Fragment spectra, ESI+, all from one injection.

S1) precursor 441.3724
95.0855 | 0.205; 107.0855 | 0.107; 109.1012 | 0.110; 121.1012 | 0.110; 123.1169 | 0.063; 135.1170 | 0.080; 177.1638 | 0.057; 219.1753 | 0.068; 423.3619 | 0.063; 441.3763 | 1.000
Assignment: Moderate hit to 11-oxo-alpha-amyrin, CC1CCC2(C)CCC3(C)C(=CC(=O)C4C5(C)CCC(O)C(C)(C)C5CCC43C)C2C1C; C30H48O2 as [M+H]+. The formula is firmer than the structure. Elutes at 7.0 min.
Peak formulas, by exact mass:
- 441.3763: precursor
- 423.3619: C30H47O+ (H2O lost)
- 177.1638: C13H21+
- 135.1170: C10H15+
- 123.1169: C9H15+
- 121.1012: C9H13+
- 109.1012: C8H13+
- 107.0855: C8H11+
- 95.0855: C7H11+

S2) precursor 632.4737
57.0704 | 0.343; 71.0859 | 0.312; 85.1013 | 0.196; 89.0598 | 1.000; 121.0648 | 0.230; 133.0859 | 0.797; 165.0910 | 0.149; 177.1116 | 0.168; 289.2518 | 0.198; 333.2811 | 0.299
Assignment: Likely formula C34H62O9 ([M+NH4]+, ion C34H66NO9+). Elutes at 6.3 min.
Peak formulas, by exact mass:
- 289.2518: C20H33O+
- 165.0910: C10H13O2+
- 121.0648: C8H9O+
- 85.1013: C6H13+
- 71.0859: C5H11+
- 57.0704: C4H9+

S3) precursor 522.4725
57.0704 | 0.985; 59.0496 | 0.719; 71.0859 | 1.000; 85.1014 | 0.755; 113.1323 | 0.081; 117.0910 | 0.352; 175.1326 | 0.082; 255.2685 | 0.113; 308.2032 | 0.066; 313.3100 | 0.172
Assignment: Likely formula C29H60O6 ([M+NH4]+, ion C29H64NO6+). Elutes at 7.5 min.
Peak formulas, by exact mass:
- 255.2685: C17H35O+
- 175.1326: C9H19O3+
- 117.0910: C6H13O2+
- 113.1323: C8H17+
- 85.1014: C6H13+
- 71.0859: C5H11+
- 59.0496: C3H7O+
- 57.0704: C4H9+
Chance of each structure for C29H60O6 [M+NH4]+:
- CCCCCCCCCCCCCCOCC(C)OCC(C)OCC(C)OCC(C)OCC(C)O (in silico): 0.15
- not listed: 0.85

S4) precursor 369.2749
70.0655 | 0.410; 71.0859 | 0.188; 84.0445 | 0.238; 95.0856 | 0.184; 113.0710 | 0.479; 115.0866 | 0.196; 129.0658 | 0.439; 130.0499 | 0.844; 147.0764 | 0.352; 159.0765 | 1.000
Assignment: The ion is C20H37N2O4+. Class: Carboxylic acids and derivatives. Elutes at 5.0 min.
Peak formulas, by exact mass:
- 159.0765: C6H11N2O3+
- 147.0764: C5H11N2O3+
- 130.0499: C5H8NO3+
- 129.0658: C5H9N2O2+
- 115.0866: C5H11N2O+
- 113.0710: C5H9N2O+
- 95.0856: C7H11+
- 84.0445: C4H6NO+
- 71.0859: C5H11+
- 70.0655: C4H8N+

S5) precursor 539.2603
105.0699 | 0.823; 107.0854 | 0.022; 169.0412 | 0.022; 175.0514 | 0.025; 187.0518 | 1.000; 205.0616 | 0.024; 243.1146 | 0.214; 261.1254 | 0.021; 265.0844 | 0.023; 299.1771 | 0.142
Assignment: No confident match or formula. Elutes at 4.8 min.

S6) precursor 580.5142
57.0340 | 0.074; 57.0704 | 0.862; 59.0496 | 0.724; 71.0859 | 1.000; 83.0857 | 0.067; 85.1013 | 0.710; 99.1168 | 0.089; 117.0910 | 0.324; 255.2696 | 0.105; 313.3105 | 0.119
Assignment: Likely formula C32H66O7 ([M+NH4]+, ion C32H70NO7+). Elutes at 7.6 min.
Peak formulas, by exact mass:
- 313.3105: C20H41O2+
- 117.0910: C6H13O2+
- 99.1168: C7H15+
- 85.1013: C6H13+
- 83.0857: C6H11+
- 71.0859: C5H11+
- 59.0496: C3H7O+
- 57.0704: C4H9+
- 57.0340: C3H5O+
Chance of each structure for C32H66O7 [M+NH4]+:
- CCCCCCCCCCCCCCOCC(C)OCC(C)OCC(C)OCC(C)OCC(C)OCC(C)O (in silico): 0.20
- not listed: 0.80

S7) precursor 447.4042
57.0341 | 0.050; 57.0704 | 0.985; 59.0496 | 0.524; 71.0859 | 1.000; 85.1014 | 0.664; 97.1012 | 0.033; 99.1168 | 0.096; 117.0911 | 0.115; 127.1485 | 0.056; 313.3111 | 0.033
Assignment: Likely formula C26H54O5 ([M+H]+, ion C26H55O5+). Elutes at 7.4 min.
Peak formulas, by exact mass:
- 127.1485: C9H19+
- 117.0911: C6H13O2+
- 99.1168: C7H15+
- 85.1014: C6H13+
- 71.0859: C5H11+
- 59.0496: C3H7O+
- 57.0704: C4H9+
- 57.0341: C3H5O+
Chance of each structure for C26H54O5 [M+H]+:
- CCCCCCCCCCCCCCOCC(C)OCC(C)OCC(C)OCC(C)O (in silico): 0.16
- 2-[2-[2-(2-octadecoxyethoxy)ethoxy]ethoxy]ethanol, CCCCCCCCCCCCCCCCCCOCCOCCOCCOCCO: 0.05
- not listed: 0.79

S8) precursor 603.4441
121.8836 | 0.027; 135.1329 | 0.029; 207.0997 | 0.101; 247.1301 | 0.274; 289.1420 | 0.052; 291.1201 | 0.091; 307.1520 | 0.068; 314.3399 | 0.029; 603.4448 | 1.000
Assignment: Likely formula C31H64O9 ([M+Na]+, ion C31H64NaO9+). Another ion of the same compound would help confirm this. Elutes at 6.7 min.

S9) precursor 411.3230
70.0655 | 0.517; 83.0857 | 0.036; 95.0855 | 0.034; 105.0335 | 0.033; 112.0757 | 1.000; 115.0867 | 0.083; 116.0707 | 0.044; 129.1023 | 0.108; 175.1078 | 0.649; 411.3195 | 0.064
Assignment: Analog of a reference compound (CCCCCCCCCCCCCCCC(=O)NCCCC(NC(C)=O)C(=O)O); mass difference -2.0157, -H2. So [M+H]+ of C23H42N2O4. Most simply two fewer hydrogens (one more ring or double bond), position undetermined. Treat the relationship as a lead only. Elutes at 5.4 min.
Peak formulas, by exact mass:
- 411.3195: precursor
- 175.1078: C7H15N2O3+
- 129.1023: C6H13N2O+
- 116.0707: C5H10NO2+
- 115.0867: C5H11N2O+
- 112.0757: C6H10NO+
- 95.0855: C7H11+
- 83.0857: C6H11+
- 70.0655: C4H8N+

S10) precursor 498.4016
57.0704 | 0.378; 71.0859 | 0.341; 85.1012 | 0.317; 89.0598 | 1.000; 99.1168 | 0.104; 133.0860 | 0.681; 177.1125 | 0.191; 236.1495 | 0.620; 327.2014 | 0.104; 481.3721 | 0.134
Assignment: The ion is C25H56NO8+. Elutes at 5.4 min.
Peak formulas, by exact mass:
- 327.2014: C14H31O8+
- 236.1495: C10H22NO5+
- 177.1125: C8H17O4+
- 133.0860: C6H13O3+
- 99.1168: C7H15+
- 89.0598: C4H9O2+
- 85.1012: C6H13+
- 71.0859: C5H11+
- 57.0704: C4H9+

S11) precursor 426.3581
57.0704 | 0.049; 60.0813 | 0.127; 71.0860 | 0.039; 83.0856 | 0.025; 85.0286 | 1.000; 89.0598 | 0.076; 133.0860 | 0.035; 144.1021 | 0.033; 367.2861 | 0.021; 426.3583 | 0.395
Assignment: The ion is C25H48NO4+. Elutes at 5.9 min.
Peak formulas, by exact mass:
- 426.3583: precursor
- 85.0286: C4H5O2+
- 60.0813: C3H10N+
- 57.0704: C4H9+

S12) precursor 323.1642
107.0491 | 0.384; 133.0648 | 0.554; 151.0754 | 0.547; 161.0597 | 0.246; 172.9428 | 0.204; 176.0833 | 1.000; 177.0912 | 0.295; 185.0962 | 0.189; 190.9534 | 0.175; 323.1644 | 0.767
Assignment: Precursor ion composition C21H23O3+; no structure assigned. Elutes at 4.8 min.
Peak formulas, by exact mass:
- 323.1644: precursor
- 185.0962: C13H13O+
- 177.0912: C11H13O2+
- 176.0833: C11H12O2+•
- 161.0597: C10H9O2+
- 151.0754: C9H11O2+
- 133.0648: C9H9O+
- 107.0491: C7H7O+

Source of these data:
Organism or sample type: Homo sapiens
MS platform: Q Exactive
Treatment: bacteriophage therapy with antibiotics
Material: skin swab
Clinical group: Staphylococcus aureus device infection
Time: day 14
Extract: ethanol-water (1:1)
Method: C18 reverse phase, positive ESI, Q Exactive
Data set: Bacteriophage
Accession: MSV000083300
